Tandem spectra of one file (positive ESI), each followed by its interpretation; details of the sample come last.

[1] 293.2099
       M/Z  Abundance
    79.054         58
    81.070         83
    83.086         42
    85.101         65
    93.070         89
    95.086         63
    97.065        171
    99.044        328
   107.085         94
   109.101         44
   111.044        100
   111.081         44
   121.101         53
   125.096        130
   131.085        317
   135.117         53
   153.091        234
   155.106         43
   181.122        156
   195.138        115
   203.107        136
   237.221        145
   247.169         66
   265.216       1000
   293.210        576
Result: Composition C18H29O3+; not identified further. Estimated probability 0.97. Retention time: 296 s.

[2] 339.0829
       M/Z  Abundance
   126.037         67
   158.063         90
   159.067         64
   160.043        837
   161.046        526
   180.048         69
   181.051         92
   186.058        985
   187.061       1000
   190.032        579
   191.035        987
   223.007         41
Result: C15H19N2O3S2+; most likely C15H18N2O3S2 as [M+H]+. No structure assigned. Likely class: Carboxylic acids and derivatives. Estimated probability 0.96. Retention time: 303 s.
Possible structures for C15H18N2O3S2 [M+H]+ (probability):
10% Thiazostatin B, CN1C(C2CSC(c3ccccc3O)=N2)SCC1(C)C(=O)O
10% Pyochelin Methyl Ester, COC(=O)C1CSC(C2CSC(c3ccccc3O)=N2)N1C
80% not listed

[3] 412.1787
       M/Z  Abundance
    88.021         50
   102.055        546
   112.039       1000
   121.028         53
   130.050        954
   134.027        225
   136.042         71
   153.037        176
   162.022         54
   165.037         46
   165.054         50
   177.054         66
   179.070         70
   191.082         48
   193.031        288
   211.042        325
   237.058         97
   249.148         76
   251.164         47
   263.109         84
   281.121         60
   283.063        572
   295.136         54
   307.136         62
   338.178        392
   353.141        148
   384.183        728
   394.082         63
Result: Composition C20H30NO6S+; not identified further. Estimated probability 0.99. Retention time: 296 s.

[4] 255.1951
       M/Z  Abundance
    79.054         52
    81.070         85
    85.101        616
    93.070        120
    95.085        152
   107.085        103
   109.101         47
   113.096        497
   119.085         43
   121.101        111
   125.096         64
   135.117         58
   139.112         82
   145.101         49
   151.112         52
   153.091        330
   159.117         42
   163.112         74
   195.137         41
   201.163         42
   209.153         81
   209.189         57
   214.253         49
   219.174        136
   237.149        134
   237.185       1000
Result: Composition C15H27O3+; not identified further. Estimated probability 0.99. Retention time: 298 s.

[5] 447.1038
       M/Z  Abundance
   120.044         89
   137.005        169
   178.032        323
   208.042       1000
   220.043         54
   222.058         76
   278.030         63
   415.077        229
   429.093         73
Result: C21H23N2O5S2+; most likely C21H22N2O5S2 as [M+H]+. No structure assigned. Estimated probability 0.99. Retention time: 299 s.

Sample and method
Organism or sample type: Pseudomonas
Mass spectrometer: Q Exactive
Preparation in this study: Crude Pseudomonas extract fractionated by SPE (20-100%) and numbered chromatographic fractions; LC-MS/MS on a Q Exactive.
Study design: Bioactivity-guided fractionation of a crude Pseudomonas extract. The extract was separated by solid-phase extraction steps and numbered fractions, which were analysed by LC-MS/MS.
Fraction: 16
Study: Fractions Pseudomonas
